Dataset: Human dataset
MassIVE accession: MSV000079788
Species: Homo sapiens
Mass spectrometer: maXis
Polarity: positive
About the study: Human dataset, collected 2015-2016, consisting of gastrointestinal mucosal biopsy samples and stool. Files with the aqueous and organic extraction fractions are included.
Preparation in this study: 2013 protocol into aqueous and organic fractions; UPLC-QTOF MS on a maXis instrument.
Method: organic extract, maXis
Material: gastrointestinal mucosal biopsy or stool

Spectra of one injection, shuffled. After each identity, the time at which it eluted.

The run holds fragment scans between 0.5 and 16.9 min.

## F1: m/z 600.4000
184.0724 ... 100 C5H15NO4P+; 104.1064 ... 18 C5H14NO+; 185.0757 ... 16; 600.3976 ... 11 precursor; 582.3901 ... 10 C32H57NO6P+ loss of H2O
301.1436 ... 7 C18H21O4+; 186.0801 ... 5; 302.1597 ... 5; 258.1112 ... 5 C15H16NO3+; 124.9975 ... 5
511.0832 ... 5; 353.0369 ... 4; 485.1100 ... 4; 542.1882 ... 4; 179.1016 ... 4
291.1769 ... 4; 457.7298 ... 4; 473.1762 ... 4
Result: Lipid: LPC 24:4 (C32H58NO7P, [M+H]+). tR 7.1 min.

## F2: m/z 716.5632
264.2679 ... 100 C18H34N+; 184.0733 ... 38 C9H12O4+•; 518.4922 ... 32 C34H64NO2+; 536.5009 ... 20 C34H66NO3+; 252.2693 ... 19
265.2701 ... 17; 282.2799 ... 13; 537.5026 ... 10; 272.2576 ... 10 C16H34NO2+; 519.4936 ... 9
698.5543 ... 8; 520.5159 ... 8; 266.2794 ... 7; 283.2815 ... 6; 506.4884 ... 5 C33H64NO2+
253.2717 ... 5; 507.4996 ... 5; 538.4997 ... 4
Result: Level 3: C40H77NO9 | [M+H]+ | HexCer 34:1;O3 or isomer. Sum composition; the individual chains are not resolved. tR 11.0 min.

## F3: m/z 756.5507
184.0714 ... 100 C5H15NO4P+; 756.5505 ... 65 precursor; 124.9980 ... 4
Result: Lipid: PC 34:3 (C42H78NO8P, [M+H]+). Only the total of carbons and double bonds is known. tR 10.4 min.

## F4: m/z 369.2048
119.0854 ... 100 C9H11+; 133.0641 ... 21 C9H9O+; 135.0800 ... 16 C9H11O+; 120.0891 ... 12; 107.0851 ... 8 C8H11+
91.0530 ... 6 C7H7+; 103.0531 ... 4 C8H7+; 159.1150 ... 4; 101.0598 ... 4; 105.0698 ... 4
235.1336 ... 4; 205.1219 ... 4; 117.0707 ... 3; 229.9221 ... 3; 131.0839 ... 3
154.0050 ... 3
Result: Ion formula C23H29O4+; adduct and structure open. (p = 0.99). tR 7.3 min.
Chance of each structure for C23H28O4 [M+H]+: Cc1ccc(C2OCC3(CO2)COC(c2ccc(C)cc2C)OC3)c(C)c1: 6% | Cc1cc(C)cc(C2OCC3(CO2)COC(c2cc(C)cc(C)c2)OC3)c1: 5% | Cc1ccc(C2OCC3(CO2)COC(c2ccc(C)c(C)c2)OC3)cc1C (in silico): 5% | Cc1ccc(C)c(C2OCC3(CO2)COC(c2cc(C)ccc2C)OC3)c1: 4% | Cc1cccc(C)c1C1OCC2(CO1)COC(c1c(C)cccc1C)OC2: 3% | not listed: 77%

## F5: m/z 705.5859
184.0733 ... 100 C5H15NO4P+; 313.2731 ... 13 C19H37O3+; 185.0766 ... 11; 523.5287 ... 6; 522.5233 ... 6 C34H68NO2+
186.0753 ... 5; 124.9925 ... 5; 565.5416 ... 4; 340.2869 ... 4; 540.5475 ... 4
282.2765 ... 3; 174.0044 ... 3; 351.2431 ... 3
Result: Fragments are those of a sphingomyelin. Mass fits SM 34:0;O2, C39H81N2O6P, as [M+H]+. Sum composition; the individual chains are not resolved. tR 11.6 min.

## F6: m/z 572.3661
513.2939 ... 100 C25H47NaO7P+ loss of C3H9N; 104.1069 ... 42 C5H14NO+; 146.9801 ... 30 C2H5NaO4P+; 514.2958 ... 27; 572.3667 ... 19 precursor
367.3205 ... 14 C23H43O3+; 184.0720 ... 10; 515.2923 ... 9; 469.2604 ... 8; 218.9034 ... 6
230.9371 ... 5; 301.1456 ... 4; 149.0228 ... 4; 466.3221 ... 4; 368.3202 ... 4
340.9994 ... 4; 133.0668 ... 4; 477.2279 ... 4
Result: Likely formula C28H56NO7P ([M+Na]+, ion C28H56NNaO7P+). (p = 0.95). tR 7.0 min.

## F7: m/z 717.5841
184.0729 ... 100 C5H15NO4P+; 264.2676 ... 35 C18H34N+; 538.5157 ... 21 C34H68NO3+; 539.5175 ... 14 C38H67O+; 265.2730 ... 12
556.5278 ... 11; 284.2916 ... 10; 252.2678 ... 9 C17H34N+; 536.5021 ... 8 C34H66NO3+; 185.0735 ... 7
272.2609 ... 6; 557.5376 ... 5; 518.4889 ... 4 C34H64NO2+; 519.4886 ... 4; 266.2811 ... 4
507.5006 ... 4; 520.4951 ... 4; 717.5812 ... 4 precursor
Result: Level 3: SM 35:1;O2 | C40H81N2O6P | [M+H]+. Only the total of carbons and double bonds is known. tR 11.2 min.

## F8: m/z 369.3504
147.1160 ... 100 C11H15+; 161.1320 ... 66 C12H17+; 369.3495 ... 49 precursor; 105.0691 ... 48 C8H9+; 135.1169 ... 45 C10H15+
109.1008 ... 33 C8H13+; 95.0848 ... 29 C7H11+; 149.1333 ... 29; 175.1482 ... 29 C13H19+; 133.1020 ... 24
145.1004 ... 22 C11H13+; 201.1628 ... 21 C15H21+; 119.0842 ... 20 C9H11+; 215.1797 ... 20 C16H23+; 187.1471 ... 18 C14H19+
107.0831 ... 16; 165.1600 ... 16; 259.2408 ... 14 C19H31+
Result: Ion formula C27H45+; adduct and structure open. (p = 1.00). tR 12.0 min.

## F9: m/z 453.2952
169.0253 ... 100 C4H10O5P+; 341.3038 ... 97 C21H41O3+; 112.9994 ... 63 CH6O4P+; 342.3071 ... 17; 187.0352 ... 11 C4H12O6P+
170.0289 ... 5; 109.0993 ... 4
Result: Likely formula C22H45O7P ([M+H]+, ion C22H46O7P+). (p = 0.99). tR 7.8 min.
Chance of each structure for C22H45O7P [M+H]+: CCCCCCCCCCCCCCCCCC(=O)OCC(O)COP(=O)(O)OC: 50% | CCCCCCCCCCCCCCCCCC(=O)OC(CO)COP(=O)(O)OC (in silico): 3% | not listed: 47%

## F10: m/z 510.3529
369.3347 ... 100 C23H45O3+; 370.3374 ... 25; 295.3042 ... 11; 216.0642 ... 10; 338.3417 ... 10 C22H44NO+
338.3021 ... 6 C21H40NO2+; 184.0702 ... 6; 253.8789 ... 6; 371.3424 ... 5; 155.0149 ... 5
260.0188 ... 5; 94.0968 ... 4; 158.0797 ... 4 C7H12NO3+; 173.0256 ... 4; 231.0882 ... 4
129.1025 ... 4; 339.1850 ... 4; 332.8197 ... 4
Result: Ion formula C25H53NO7P+; adduct and structure open. (p = 0.99). tR 7.6 min.

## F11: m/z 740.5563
740.5623 ... 100 precursor; 184.0716 ... 79 C5H15NO4P+; 738.5458 ... 28; 556.5036 ... 15; 136.9982 ... 13 C3H6O4P+
262.2564 ... 12; 562.5188 ... 12 C36H68NO3+; 532.5416 ... 11 C36H70NO+; 247.0432 ... 11; 158.9657 ... 11
683.5048 ... 11; 361.9366 ... 11; 158.0947 ... 11 C11H12N+; 238.2131 ... 10; 355.8813 ... 10
536.5353 ... 9 C35H70NO2+; 669.3214 ... 9; 139.1071 ... 9
Result: [M+H]+ of PC O-34:4, C42H78NO7P (rule-based lipid annotation). tR 11.3 min.

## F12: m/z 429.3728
165.0906 ... 100 C10H13O2+; 205.1222 ... 24 C13H17O2+; 164.1143 ... 22; 177.1271 ... 20 C12H17O+; 177.0880 ... 19
429.3711 ... 19 precursor; 219.1391 ... 16; 135.0814 ... 15; 149.0953 ... 15 C10H13O+; 163.1114 ... 15 C11H15O+
163.0769 ... 13; 105.0704 ... 11 C8H9+; 166.1123 ... 10; 173.1319 ... 10 C13H17+; 317.2500 ... 9
191.1102 ... 9; 201.1268 ... 9 C14H17O+; 166.0907 ... 8
Result: Ion formula C29H49O2+; adduct and structure open. (p = 0.94). tR 12.1 min.

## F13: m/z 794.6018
184.0723 ... 100 C5H15NO4P+; 185.0758 ... 13; 606.5499 ... 13; 794.6021 ... 13 precursor; 262.2533 ... 7 C18H32N+
605.5478 ... 6 C39H73O4+; 534.4880 ... 6 C34H64NO3+; 250.2497 ... 5; 607.5554 ... 4; 526.3282 ... 4 C28H49NO6P+
555.8035 ... 4; 459.2422 ... 4; 516.4706 ... 4; 93.0834 ... 3; 99.9763 ... 3
269.0056 ... 3; 339.2877 ... 3; 542.4979 ... 3
Result: Level 3: PC O-38:5 | C46H84NO7P | [M+H]+. tR 10.9 min.

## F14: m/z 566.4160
425.3984 ... 100 C27H53O3+; 426.3995 ... 30; 395.4066 ... 21; 394.4103 ... 17; 427.4043 ... 17
345.2228 ... 16; 197.1172 ... 15 C11H17O3+; 152.0184 ... 14; 256.1485 ... 14; 417.2864 ... 14
487.3029 ... 13; 564.6205 ... 13; 266.2742 ... 13; 505.3646 ... 13 C27H54O6P+ loss of C2H7NO; 104.1020 ... 12
351.1797 ... 12; 203.1772 ... 12 C15H23+; 98.9836 ... 11 H4O4P+
Result: Level 3: LPE 24:0 | C29H60NO7P | [M+H]+. tR 9.5 min.

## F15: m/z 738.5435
738.5461 ... 100 precursor; 184.0726 ... 38 C5H15NO4P+; 185.0745 ... 23; 337.1661 ... 9 C21H23NO3+•; 659.1909 ... 9
300.0515 ... 8; 183.0598 ... 8; 221.1969 ... 8; 318.2976 ... 8 C18H40NO3+; 551.5270 ... 8
454.1422 ... 8; 193.1266 ... 7; 439.1122 ... 7; 617.6508 ... 7; 117.0648 ... 7
558.3495 ... 7 C29H53NO7P+; 53.9593 ... 7; 264.2626 ... 7
Result: Level 3: PC O-34:5 | C42H76NO7P | [M+H]+. tR 11.7 min.

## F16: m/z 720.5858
184.0724 ... 100 C5H15NO4P+; 538.5165 ... 12 C34H68NO3+; 264.2678 ... 10 C18H34N+; 185.0765 ... 8; 556.5336 ... 8
539.5253 ... 7; 265.2721 ... 6; 124.9988 ... 5 C2H6O4P+; 284.2967 ... 5; 266.2817 ... 5 C18H36N+
520.5030 ... 5; 557.5256 ... 5 C38H69O2+; 282.2798 ... 4; 720.5823 ... 4 precursor; 184.8945 ... 4
718.5687 ... 3; 272.2587 ... 3
Result: Level 3: PC O-32:0 | C40H82NO7P | [M+H]+. tR 11.2 min.

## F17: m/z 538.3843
184.0728 ... 100 C5H15NO4P+; 538.3840 ... 26 precursor; 104.1059 ... 23 C5H14NO+; 124.9978 ... 14; 229.9280 ... 10
355.3184 ... 10 C22H43O3+; 185.0765 ... 7; 356.3192 ... 6; 247.9387 ... 5; 520.3617 ... 5
285.9518 ... 5; 286.1315 ... 4; 239.9494 ... 4; 163.0160 ... 4; 536.4007 ... 3
Result: Level 3: LPC 19:0 | C27H56NO7P | [M+H]+. Branching and the place of the chain on the backbone are not determined. tR 7.3 min.

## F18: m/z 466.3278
294.3141 ... 100 C20H40N+; 295.3177 ... 27; 312.3255 ... 27 C20H42NO+; 466.3286 ... 12 precursor; 448.3173 ... 10 C23H47NO5P+ loss of H2O
392.2874 ... 8; 339.2863 ... 7 C21H39O3+; 463.3005 ... 7; 169.0254 ... 6 C4H10O5P+; 155.0104 ... 6 C3H8O5P+
313.3290 ... 5; 112.9994 ... 4 CH6O4P+; 296.3186 ... 4; 464.3046 ... 4; 393.2969 ... 3
Result: Ion formula C23H49NO6P+; adduct and structure open. (p = 1.00). tR 7.0 min.

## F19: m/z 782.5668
146.9816 ... 100 C2H5NaO4P+; 782.5660 ... 81 precursor; 599.5002 ... 69; 723.4931 ... 50 C39H73NaO8P+ loss of C3H9N; 577.5181 ... 40 C37H69O4+
600.5022 ... 34; 184.0736 ... 29; 724.4980 ... 24; 578.5217 ... 17; 158.9647 ... 10
601.5065 ... 9; 467.2552 ... 9; 725.4973 ... 7; 147.9830 ... 7; 226.9514 ... 7
294.9348 ... 6; 239.2367 ... 6 C16H31O+; 109.1004 ... 5 C8H13+
Result: Likely formula C42H82NO8P ([M+Na]+, ion C42H82NNaO8P+). (p = 0.94). tR 16.3 min.

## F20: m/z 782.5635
184.0729 ... 100; 146.9808 ... 36 C2H5NaO4P+; 599.4987 ... 20; 782.5638 ... 19 precursor; 723.4907 ... 15 C39H73NaO8P+ loss of C3H9N
577.5162 ... 12; 600.5023 ... 10; 724.4938 ... 7; 578.5172 ... 5
Result: Ion formula C42H82NNaO8P+; adduct and structure open. (p = 0.97). tR 9.4 min.

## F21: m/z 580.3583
395.3501 ... 100 C25H47O3+; 396.3539 ... 27; 155.0100 ... 22 C3H8O5P+; 408.3455 ... 18 C25H46NO3+; 173.0218 ... 13
184.0713 ... 11 C5H15NO4P+; 109.1016 ... 11 C8H13+; 409.3512 ... 8; 321.3143 ... 8 C22H41O+; 149.1294 ... 8
106.0469 ... 7; 341.3066 ... 7; 95.0828 ... 7; 475.3130 ... 7; 98.9851 ... 6
121.1002 ... 6 C9H13+; 477.2227 ... 6; 303.2996 ... 5
Result: Likely formula C28H54NO9P ([M+H]+, ion C28H55NO9P+). Class: Glycerophospholipids. (p = 0.94). tR 7.8 min.

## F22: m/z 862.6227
264.2677 ... 100 C18H34N+; 520.5074 ... 81 C34H66NO2+; 603.5296 ... 52 C39H71O4+; 265.2704 ... 31; 521.5086 ... 26
184.0714 ... 20 C9H12O4+•; 282.2742 ... 20; 502.4922 ... 17; 252.2662 ... 17 C17H34N+; 503.5098 ... 12
283.0162 ... 10 C7H9NO11+•; 263.2361 ... 9 C18H31O+; 509.3300 ... 8 C25H49O10+; 605.5469 ... 8 C39H73O4+; 135.1162 ... 8 C10H15+
601.5213 ... 7; 604.5400 ... 7; 522.5182 ... 6
Result: Likely formula C46H87NO13 ([M+H]+, ion C46H88NO13+). (p = 0.99). tR 10.7 min.

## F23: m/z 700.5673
264.2681 ... 100 C18H34N+; 184.0735 ... 42; 520.5063 ... 24 C34H66NO2+; 265.2726 ... 22; 282.2790 ... 17 C18H36NO+
252.2677 ... 12 C17H34N+; 682.5609 ... 8 C40H76NO7+ loss of H2O; 502.4969 ... 7 C34H64NO+; 521.5132 ... 7; 266.2771 ... 6
490.4953 ... 5 C33H64NO+; 283.2805 ... 5; 253.2721 ... 4; 313.2733 ... 4 C19H37O3+; 504.5098 ... 4
265.3128 ... 4; 256.2623 ... 3; 503.4969 ... 3
Result: Head-group and chain ions give hexosylceramide: HexCer 18:1;O2/16:0, C40H77NO8, [M+H]+. tR 11.4 min.

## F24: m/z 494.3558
322.3436 ... 100 C22H44N+; 323.3463 ... 27; 340.3534 ... 26; 494.3551 ... 11 precursor; 341.3565 ... 8
155.0085 ... 7; 420.3194 ... 6 C22H47NO4P+ loss of C3H6O2; 476.3438 ... 6
Result: C25H52NO6P, seen as [M+H]+: LPE O-20:1. tR 7.9 min.

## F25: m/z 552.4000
184.0722 ... 100 C5H15NO4P+; 285.9527 ... 35; 104.1062 ... 24 C5H14NO+; 552.3986 ... 19 precursor; 229.9264 ... 16
247.9372 ... 16; 227.9464 ... 12; 211.9154 ... 10; 369.3340 ... 8 C23H45O3+; 534.3908 ... 7 C28H57NO6P+ loss of H2O
185.0747 ... 7; 230.9326 ... 6; 124.9990 ... 6 C2H6O4P+; 239.9483 ... 6; 184.9280 ... 5
209.9361 ... 5; 283.9646 ... 4; 245.9573 ... 4
Result: Lipid: LPC 20:0 (C28H58NO7P, [M+H]+). tR 7.7 min.

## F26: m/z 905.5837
169.0254 ... 100 C4H10O5P+; 341.3040 ... 95 C21H41O3+; 435.2854 ... 42; 342.3073 ... 21; 187.0361 ... 13 C4H12O6P+
113.0000 ... 10 CH6O4P+; 436.2900 ... 10; 170.0288 ... 7; 267.2664 ... 5 C18H35O+
Result: Ion formula C44H91O14P2+; adduct and structure open. (p = 0.92). tR 7.7 min.

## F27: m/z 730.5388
184.0718 ... 100 C5H15NO4P+; 339.2823 ... 14; 185.0742 ... 11; 589.5443 ... 6; 545.4987 ... 5
266.2786 ... 5; 669.4837 ... 5 C38H70O7P+ loss of C2H7NO; 340.2911 ... 4; 142.9470 ... 4; 392.2853 ... 4
667.5709 ... 4; 296.3020 ... 4; 278.2866 ... 4; 544.5034 ... 3; 130.1203 ... 3
241.0583 ... 3; 123.1155 ... 3; 523.5409 ... 3
Result: Ion formula C40H77NO8P+; adduct and structure open. (p = 0.93). tR 11.3 min.

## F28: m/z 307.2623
95.0844 ... 100 C7H11+; 109.1010 ... 92 C8H13+; 121.1005 ... 42 C9H13+; 131.0844 ... 38 C10H11+; 173.1329 ... 34
149.0956 ... 34 C10H13O+; 307.2610 ... 29 precursor; 133.0989 ... 29; 105.0680 ... 28; 107.0843 ... 27 C8H11+
209.1527 ... 26 C13H21O2+ loss of C7H14; 161.1290 ... 26; 149.1307 ... 26; 123.1160 ... 24 C9H15+; 110.1051 ... 23
136.1177 ... 23; 187.1476 ... 21; 135.1162 ... 20 C10H15+
Result: Ion formula C20H35O2+; adduct and structure open. (p = 1.00). tR 9.0 min.

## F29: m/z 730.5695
339.2880 ... 100 C21H39O3+; 184.0737 ... 92; 264.2682 ... 28 C18H34N+; 392.2927 ... 20; 340.2929 ... 19
532.5017 ... 12; 520.5188 ... 12; 589.5572 ... 10; 265.2542 ... 10; 307.2999 ... 9 C21H39O+
550.5138 ... 9 C35H68NO3+; 278.2826 ... 8 C19H36N+; 712.5737 ... 8; 247.2415 ... 8 C18H31+; 135.1157 ... 8 C10H15+
367.3174 ... 7 C23H43O3+; 533.5056 ... 7; 109.0995 ... 7
Result: Ion formula C41H81NO7P+; adduct and structure open. (p = 0.97). tR 11.4 min.

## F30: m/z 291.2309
179.1063 ... 100 C11H15O2+; 161.0949 ... 20 C11H13O+; 180.1098 ... 20; 235.1671 ... 17 C15H23O2+ loss of C4H8; 115.9642 ... 13
116.9755 ... 11; 211.9427 ... 9; 145.9724 ... 9; 165.1177 ... 9; 180.1292 ... 8
287.1280 ... 7; 95.0538 ... 7; 133.9305 ... 7; 156.9845 ... 7; 229.9596 ... 7
231.2364 ... 7; 247.9627 ... 7; 251.1656 ... 7
Result: Ion formula C19H31O2+; adduct and structure open. (p = 0.94). tR 8.0 min.
